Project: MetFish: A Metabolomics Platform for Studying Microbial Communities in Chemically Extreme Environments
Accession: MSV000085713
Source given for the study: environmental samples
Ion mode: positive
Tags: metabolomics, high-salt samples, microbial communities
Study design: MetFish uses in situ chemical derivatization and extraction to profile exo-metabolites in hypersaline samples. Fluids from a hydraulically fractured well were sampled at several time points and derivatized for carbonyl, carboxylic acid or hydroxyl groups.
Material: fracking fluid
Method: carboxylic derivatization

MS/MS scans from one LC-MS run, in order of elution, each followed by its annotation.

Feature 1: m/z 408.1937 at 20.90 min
peakList = [(146.0962, 52, "C10H12N+"), (170.0961, 999, "C12H12N+"), (171.1020, 56), (174.0911, 390, "C11H12NO+"), (186.0910, 82, "C12H12NO+"), (202.0862, 86, "C12H12NO2+"), (234.0579, 406, "C12H12NO2S+"), (362.1526, 229)]
Assignment: Ion C20H30N3O4S+, likely [M+H]+ of C20H29N3O4S; structure open.
Chance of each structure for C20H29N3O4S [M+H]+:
- CCOC(=O)NCCCCCNS(=O)(=O)c1cccc2c(N(C)C)cccc12 (in silico), p=0.16
- other, p=0.84

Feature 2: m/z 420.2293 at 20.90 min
peakList = [(57.0705, 512, "C4H9+"), (86.0968, 999, "C5H12N+"), (170.0961, 737, "C12H12N+"), (171.1037, 150, "C12H13N+•"), (174.0911, 247, "C11H12NO+"), (234.0580, 192, "C12H12NO2S+"), (319.1465, 131), (336.1734, 910, "C17H26N3O2S+"), (337.1763, 68), (420.2310, 384, "C22H34N3O3S+ precursor")]
Assignment: Ion C22H34N3O3S+, likely [M+H]+ of C22H33N3O3S; structure open.
Chance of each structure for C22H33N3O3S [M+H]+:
- CC(C)CC(=O)NCCCCCNS(=O)(=O)c1cccc2c(N(C)C)cccc12 (in silico), p=0.20
- other, p=0.80

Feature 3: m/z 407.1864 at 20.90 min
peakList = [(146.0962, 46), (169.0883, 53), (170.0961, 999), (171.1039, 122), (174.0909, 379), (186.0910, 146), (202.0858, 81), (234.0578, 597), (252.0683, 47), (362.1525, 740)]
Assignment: No annotation.

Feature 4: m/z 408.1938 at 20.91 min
peakList = [(146.0963, 56, "C10H12N+"), (170.0961, 999, "C12H12N+"), (171.1006, 62), (174.0911, 382, "C11H12NO+"), (186.0909, 77, "C12H12NO+"), (202.0860, 81, "C12H12NO2+"), (234.0578, 395, "C12H12NO2S+"), (362.1527, 230, "C18H24N3O3S+")]
Assignment: Ion C20H30N3O4S+, likely [M+H]+ of C20H29N3O4S; structure open. Likely class: Naphthalenes.
Chance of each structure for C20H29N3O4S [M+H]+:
- CCOC(=O)NCCCCCNS(=O)(=O)c1cccc2c(N(C)C)cccc12 (in silico), p=0.16
- other, p=0.84

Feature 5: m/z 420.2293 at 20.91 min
peakList = [(57.0705, 495, "C4H9+"), (86.0968, 999, "C5H12N+"), (170.0961, 687, "C12H12N+"), (171.1039, 159, "C12H13N+•"), (174.0910, 263, "C11H12NO+"), (234.0578, 213, "C12H12NO2S+"), (319.1469, 138, "C17H23N2O2S+"), (336.1734, 902, "C17H26N3O2S+"), (337.1767, 84), (420.2307, 399, "C22H34N3O3S+ precursor")]
Assignment: Ion C22H34N3O3S+, likely [M+H]+ of C22H33N3O3S; structure open. Likely class: Naphthalenes.
Chance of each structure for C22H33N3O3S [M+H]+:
- CC(C)CC(=O)NCCCCCNS(=O)(=O)c1cccc2c(N(C)C)cccc12 (in silico), p=0.20
- other, p=0.80

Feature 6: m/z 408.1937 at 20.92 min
peakList = [(146.0965, 53, "C10H12N+"), (170.0962, 999, "C12H12N+"), (171.1005, 65), (174.0911, 372, "C11H12NO+"), (186.0912, 69, "C12H12NO+"), (202.0860, 87, "C12H12NO2+"), (234.0580, 384, "C12H12NO2S+"), (362.1528, 212, "C18H24N3O3S+")]
Assignment: Ion C20H30N3O4S+, likely [M+H]+ of C20H29N3O4S; structure open. Likely class: Naphthalenes.
Chance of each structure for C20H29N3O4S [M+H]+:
- CCOC(=O)NCCCCCNS(=O)(=O)c1cccc2c(N(C)C)cccc12 (in silico), p=0.16
- other, p=0.84

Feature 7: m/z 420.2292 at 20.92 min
peakList = [(57.0706, 532, "C4H9+"), (86.0969, 999, "C5H12N+"), (170.0962, 713, "C12H12N+"), (171.1039, 134, "C12H13N+•"), (174.0911, 267, "C11H12NO+"), (234.0577, 173, "C12H12NO2S+"), (319.1473, 128, "C17H23N2O2S+"), (336.1736, 881, "C17H26N3O2S+"), (337.1767, 71), (420.2310, 394, "C22H34N3O3S+ precursor")]
Assignment: Ion C22H34N3O3S+, likely [M+H]+ of C22H33N3O3S; structure open. Likely class: Naphthalenes.
Chance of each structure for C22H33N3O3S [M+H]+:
- CC(C)CC(=O)NCCCCCNS(=O)(=O)c1cccc2c(N(C)C)cccc12 (in silico), p=0.20
- other, p=0.80

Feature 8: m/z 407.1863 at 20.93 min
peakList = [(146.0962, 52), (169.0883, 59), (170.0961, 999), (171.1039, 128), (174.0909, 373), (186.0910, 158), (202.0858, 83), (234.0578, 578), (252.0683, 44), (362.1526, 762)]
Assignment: No confident match or formula.

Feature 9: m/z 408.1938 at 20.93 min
peakList = [(146.0961, 48, "C10H12N+"), (170.0962, 999, "C12H12N+"), (171.1008, 65), (174.0910, 372, "C11H12NO+"), (186.0912, 73, "C12H12NO+"), (202.0860, 86, "C12H12NO2+"), (234.0579, 387, "C12H12NO2S+"), (362.1524, 236)]
Assignment: Ion C20H30N3O4S+, likely [M+H]+ of C20H29N3O4S; structure open.
Chance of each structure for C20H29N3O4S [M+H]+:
- CCOC(=O)NCCCCCNS(=O)(=O)c1cccc2c(N(C)C)cccc12 (in silico), p=0.16
- other, p=0.84

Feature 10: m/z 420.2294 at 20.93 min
peakList = [(57.0706, 484, "C4H9+"), (86.0969, 999, "C5H12N+"), (170.0961, 701, "C12H12N+"), (171.1040, 150, "C12H13N+•"), (174.0911, 267, "C11H12NO+"), (234.0580, 195, "C12H12NO2S+"), (319.1469, 155, "C17H23N2O2S+"), (336.1735, 967, "C17H26N3O2S+"), (337.1769, 96), (420.2308, 431, "C22H34N3O3S+ precursor")]
Assignment: Ion C22H34N3O3S+, likely [M+H]+ of C22H33N3O3S; structure open.
Chance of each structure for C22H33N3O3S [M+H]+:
- CC(C)CC(=O)NCCCCCNS(=O)(=O)c1cccc2c(N(C)C)cccc12 (in silico), p=0.20
- other, p=0.80

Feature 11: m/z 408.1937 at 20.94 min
peakList = [(146.0962, 44, "C10H12N+"), (170.0961, 999, "C12H12N+"), (171.1001, 83), (174.0910, 354, "C11H12NO+"), (186.0910, 68, "C12H12NO+"), (202.0858, 84, "C12H12NO2+"), (234.0580, 387, "C12H12NO2S+"), (362.1527, 233, "C18H24N3O3S+")]
Assignment: Ion C20H30N3O4S+, likely [M+H]+ of C20H29N3O4S; structure open.
Chance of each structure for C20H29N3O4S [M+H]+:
- CCOC(=O)NCCCCCNS(=O)(=O)c1cccc2c(N(C)C)cccc12 (in silico), p=0.16
- other, p=0.84

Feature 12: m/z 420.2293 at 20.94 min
peakList = [(57.0705, 496, "C4H9+"), (86.0968, 999, "C5H12N+"), (170.0960, 692, "C12H12N+"), (171.1034, 127), (174.0910, 278, "C11H12NO+"), (234.0577, 189), (319.1471, 134, "C17H23N2O2S+"), (336.1733, 894), (337.1776, 73), (420.2305, 387, "C22H34N3O3S+ precursor")]
Assignment: Ion C22H34N3O3S+, likely [M+H]+ of C22H33N3O3S; structure open. Likely class: Naphthalenes.
Chance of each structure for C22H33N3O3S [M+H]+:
- CC(C)CC(=O)NCCCCCNS(=O)(=O)c1cccc2c(N(C)C)cccc12 (in silico), p=0.20
- other, p=0.80

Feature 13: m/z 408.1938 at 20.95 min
peakList = [(146.0961, 51, "C10H12N+"), (170.0962, 999, "C12H12N+"), (171.1000, 84), (174.0911, 378, "C11H12NO+"), (186.0915, 58, "C12H12NO+"), (202.0860, 90, "C12H12NO2+"), (234.0579, 393, "C12H12NO2S+"), (362.1526, 241)]
Assignment: Ion C20H30N3O4S+, likely [M+H]+ of C20H29N3O4S; structure open.
Chance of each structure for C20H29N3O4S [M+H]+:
- CCOC(=O)NCCCCCNS(=O)(=O)c1cccc2c(N(C)C)cccc12 (in silico), p=0.16
- other, p=0.84

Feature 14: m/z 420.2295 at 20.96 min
peakList = [(57.0706, 457, "C4H9+"), (86.0969, 999, "C5H12N+"), (170.0962, 715, "C12H12N+"), (171.1038, 139, "C12H13N+•"), (174.0911, 241, "C11H12NO+"), (234.0579, 217, "C12H12NO2S+"), (319.1476, 130, "C17H23N2O2S+"), (336.1734, 848, "C17H26N3O2S+"), (337.1761, 74), (420.2307, 381, "C22H34N3O3S+ precursor")]
Assignment: Ion C22H34N3O3S+, likely [M+H]+ of C22H33N3O3S; structure open. Likely class: Naphthalenes.
Chance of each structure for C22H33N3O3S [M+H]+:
- CC(C)CC(=O)NCCCCCNS(=O)(=O)c1cccc2c(N(C)C)cccc12 (in silico), p=0.20
- other, p=0.80

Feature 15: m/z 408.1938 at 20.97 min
peakList = [(146.0962, 51, "C10H12N+"), (170.0962, 999, "C12H12N+"), (171.1011, 65), (174.0911, 388, "C11H12NO+"), (186.0910, 75, "C12H12NO+"), (202.0860, 78, "C12H12NO2+"), (234.0579, 417, "C12H12NO2S+"), (362.1526, 224, "C18H24N3O3S+")]
Assignment: Ion C20H30N3O4S+, likely [M+H]+ of C20H29N3O4S; structure open.
Chance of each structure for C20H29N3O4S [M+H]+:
- CCOC(=O)NCCCCCNS(=O)(=O)c1cccc2c(N(C)C)cccc12 (in silico), p=0.16
- other, p=0.84

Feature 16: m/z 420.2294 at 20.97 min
peakList = [(57.0706, 531, "C4H9+"), (86.0969, 999, "C5H12N+"), (170.0962, 694, "C12H12N+"), (171.1040, 144, "C12H13N+•"), (174.0912, 274, "C11H12NO+"), (234.0579, 195, "C12H12NO2S+"), (319.1470, 137, "C17H23N2O2S+"), (336.1734, 938, "C17H26N3O2S+"), (376.2587, 86), (420.2306, 411, "C22H34N3O3S+ precursor")]
Assignment: Ion C22H34N3O3S+, likely [M+H]+ of C22H33N3O3S; structure open.
Chance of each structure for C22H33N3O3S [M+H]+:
- CC(C)CC(=O)NCCCCCNS(=O)(=O)c1cccc2c(N(C)C)cccc12 (in silico), p=0.20
- other, p=0.80

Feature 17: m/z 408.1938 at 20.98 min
peakList = [(146.0963, 50, "C10H12N+"), (170.0962, 999, "C12H12N+"), (171.1004, 71), (174.0911, 367, "C11H12NO+"), (186.0912, 78, "C12H12NO+"), (202.0858, 83, "C12H12NO2+"), (234.0580, 410, "C12H12NO2S+"), (362.1526, 220)]
Assignment: Ion C20H30N3O4S+, likely [M+H]+ of C20H29N3O4S; structure open.
Chance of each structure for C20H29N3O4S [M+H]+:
- CCOC(=O)NCCCCCNS(=O)(=O)c1cccc2c(N(C)C)cccc12 (in silico), p=0.16
- other, p=0.84

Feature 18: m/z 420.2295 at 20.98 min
peakList = [(57.0706, 519, "C4H9+"), (86.0969, 999, "C5H12N+"), (170.0961, 651, "C12H12N+"), (171.1037, 124, "C12H13N+•"), (174.0912, 235, "C11H12NO+"), (234.0579, 186, "C12H12NO2S+"), (319.1472, 143, "C17H23N2O2S+"), (336.1735, 824, "C17H26N3O2S+"), (376.2590, 84, "C21H34N3O3+"), (420.2308, 353, "C22H34N3O3S+ precursor")]
Assignment: Ion C22H34N3O3S+, likely [M+H]+ of C22H33N3O3S; structure open. Likely class: Naphthalenes.
Chance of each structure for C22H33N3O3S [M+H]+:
- CC(C)CC(=O)NCCCCCNS(=O)(=O)c1cccc2c(N(C)C)cccc12 (in silico), p=0.20
- other, p=0.80

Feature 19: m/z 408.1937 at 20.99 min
peakList = [(146.0962, 54, "C10H12N+"), (170.0961, 999, "C12H12N+"), (171.1009, 70), (174.0911, 368, "C11H12NO+"), (186.0909, 68, "C12H12NO+"), (202.0859, 77, "C12H12NO2+"), (234.0579, 416, "C12H12NO2S+"), (362.1527, 234, "C18H24N3O3S+")]
Assignment: Ion C20H30N3O4S+, likely [M+H]+ of C20H29N3O4S; structure open. Likely class: Naphthalenes.
Chance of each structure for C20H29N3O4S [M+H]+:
- CCOC(=O)NCCCCCNS(=O)(=O)c1cccc2c(N(C)C)cccc12 (in silico), p=0.16
- other, p=0.84

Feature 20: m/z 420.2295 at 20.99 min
peakList = [(57.0705, 516, "C4H9+"), (86.0968, 999, "C5H12N+"), (170.0961, 699, "C12H12N+"), (171.1038, 121, "C12H13N+•"), (174.0910, 228, "C11H12NO+"), (234.0581, 181, "C12H12NO2S+"), (319.1467, 115), (336.1734, 933, "C17H26N3O2S+"), (376.2590, 123, "C21H34N3O3+"), (420.2309, 402, "C22H34N3O3S+ precursor")]
Assignment: Ion C22H34N3O3S+, likely [M+H]+ of C22H33N3O3S; structure open.
Chance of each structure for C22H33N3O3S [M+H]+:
- CC(C)CC(=O)NCCCCCNS(=O)(=O)c1cccc2c(N(C)C)cccc12 (in silico), p=0.20
- other, p=0.80

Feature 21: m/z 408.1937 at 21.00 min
peakList = [(146.0963, 54, "C10H12N+"), (170.0962, 999, "C12H12N+"), (171.1008, 81), (174.0911, 361, "C11H12NO+"), (186.0911, 69, "C12H12NO+"), (202.0860, 78, "C12H12NO2+"), (234.0580, 388, "C12H12NO2S+"), (362.1526, 219, "C18H24N3O3S+")]
Assignment: Ion C20H30N3O4S+, likely [M+H]+ of C20H29N3O4S; structure open.
Chance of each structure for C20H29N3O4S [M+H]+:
- CCOC(=O)NCCCCCNS(=O)(=O)c1cccc2c(N(C)C)cccc12 (in silico), p=0.16
- other, p=0.84

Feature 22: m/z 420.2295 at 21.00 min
peakList = [(57.0706, 532, "C4H9+"), (86.0969, 999, "C5H12N+"), (170.0961, 772, "C12H12N+"), (171.1038, 143, "C12H13N+•"), (174.0912, 272, "C11H12NO+"), (234.0577, 203), (319.1472, 140, "C17H23N2O2S+"), (336.1735, 928, "C17H26N3O2S+"), (376.2592, 179, "C21H34N3O3+"), (420.2309, 379, "C22H34N3O3S+ precursor")]
Assignment: Ion C22H34N3O3S+, likely [M+H]+ of C22H33N3O3S; structure open. Likely class: Naphthalenes.
Chance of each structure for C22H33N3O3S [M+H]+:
- CC(C)CC(=O)NCCCCCNS(=O)(=O)c1cccc2c(N(C)C)cccc12 (in silico), p=0.20
- other, p=0.80

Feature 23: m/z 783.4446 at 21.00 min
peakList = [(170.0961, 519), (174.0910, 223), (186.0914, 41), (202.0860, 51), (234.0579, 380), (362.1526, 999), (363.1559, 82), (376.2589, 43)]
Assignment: Unknown.

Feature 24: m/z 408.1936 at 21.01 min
peakList = [(146.0960, 45, "C10H12N+"), (170.0962, 999, "C12H12N+"), (171.1002, 57), (174.0911, 342, "C11H12NO+"), (186.0912, 60, "C12H12NO+"), (202.0859, 73, "C12H12NO2+"), (234.0580, 371, "C12H12NO2S+"), (362.1530, 236, "C18H24N3O3S+")]
Assignment: Ion C20H30N3O4S+, likely [M+H]+ of C20H29N3O4S; structure open.
Chance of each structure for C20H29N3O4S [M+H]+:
- CCOC(=O)NCCCCCNS(=O)(=O)c1cccc2c(N(C)C)cccc12 (in silico), p=0.16
- other, p=0.84

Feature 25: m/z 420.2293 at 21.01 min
peakList = [(57.0706, 516, "C4H9+"), (86.0968, 999, "C5H12N+"), (170.0961, 769, "C12H12N+"), (171.1037, 142, "C12H13N+•"), (174.0911, 250, "C11H12NO+"), (234.0581, 211, "C12H12NO2S+"), (319.1468, 144), (336.1734, 947), (376.2585, 174), (420.2307, 410, "C22H34N3O3S+ precursor")]
Assignment: Ion C22H34N3O3S+, likely [M+H]+ of C22H33N3O3S; structure open. Likely class: Naphthalenes.
Chance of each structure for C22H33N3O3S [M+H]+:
- CC(C)CC(=O)NCCCCCNS(=O)(=O)c1cccc2c(N(C)C)cccc12 (in silico), p=0.20
- other, p=0.80

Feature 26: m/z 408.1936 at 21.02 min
peakList = [(146.0961, 44, "C10H12N+"), (170.0962, 999, "C12H12N+"), (171.1004, 65), (174.0911, 361, "C11H12NO+"), (186.0910, 94, "C12H12NO+"), (202.0858, 71, "C12H12NO2+"), (234.0579, 417, "C12H12NO2S+"), (362.1526, 229, "C18H24N3O3S+")]
Assignment: Ion C20H30N3O4S+, likely [M+H]+ of C20H29N3O4S; structure open.
Chance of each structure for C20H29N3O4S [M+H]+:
- CCOC(=O)NCCCCCNS(=O)(=O)c1cccc2c(N(C)C)cccc12 (in silico), p=0.16
- other, p=0.84

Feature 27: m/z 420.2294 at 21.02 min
peakList = [(57.0706, 565, "C4H9+"), (86.0968, 999, "C5H12N+"), (170.0961, 691, "C12H12N+"), (171.1038, 116, "C12H13N+•"), (174.0911, 263, "C11H12NO+"), (234.0580, 222, "C12H12NO2S+"), (319.1472, 130, "C17H23N2O2S+"), (336.1734, 869, "C17H26N3O2S+"), (376.2585, 148), (420.2309, 382, "C22H34N3O3S+ precursor")]
Assignment: Ion C22H34N3O3S+, likely [M+H]+ of C22H33N3O3S; structure open. Likely class: Naphthalenes.
Chance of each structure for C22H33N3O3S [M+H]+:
- CC(C)CC(=O)NCCCCCNS(=O)(=O)c1cccc2c(N(C)C)cccc12 (in silico), p=0.20
- other, p=0.80

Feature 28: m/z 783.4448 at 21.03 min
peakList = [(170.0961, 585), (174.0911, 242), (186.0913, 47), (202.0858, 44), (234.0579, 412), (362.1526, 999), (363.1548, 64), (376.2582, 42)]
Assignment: Not annotated.

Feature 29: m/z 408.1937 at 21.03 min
peakList = [(170.0962, 999, "C12H12N+"), (171.1007, 63), (174.0911, 370, "C11H12NO+"), (186.0914, 83, "C12H12NO+"), (202.0859, 77, "C12H12NO2+"), (234.0580, 391, "C12H12NO2S+"), (362.1529, 225, "C18H24N3O3S+")]
Assignment: Ion C20H30N3O4S+, likely [M+H]+ of C20H29N3O4S; structure open. Likely class: Naphthalenes.
Chance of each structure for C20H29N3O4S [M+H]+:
- CCOC(=O)NCCCCCNS(=O)(=O)c1cccc2c(N(C)C)cccc12 (in silico), p=0.16
- other, p=0.84

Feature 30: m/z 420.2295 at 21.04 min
peakList = [(57.0706, 478, "C4H9+"), (86.0968, 999, "C5H12N+"), (170.0962, 693, "C12H12N+"), (171.1039, 138, "C12H13N+•"), (174.0910, 242, "C11H12NO+"), (234.0578, 210, "C12H12NO2S+"), (319.1468, 150), (336.1734, 917, "C17H26N3O2S+"), (376.2583, 165), (420.2308, 397, "C22H34N3O3S+ precursor")]
Assignment: Ion C22H34N3O3S+, likely [M+H]+ of C22H33N3O3S; structure open. Likely class: Naphthalenes.
Chance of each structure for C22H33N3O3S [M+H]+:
- CC(C)CC(=O)NCCCCCNS(=O)(=O)c1cccc2c(N(C)C)cccc12 (in silico), p=0.20
- other, p=0.80
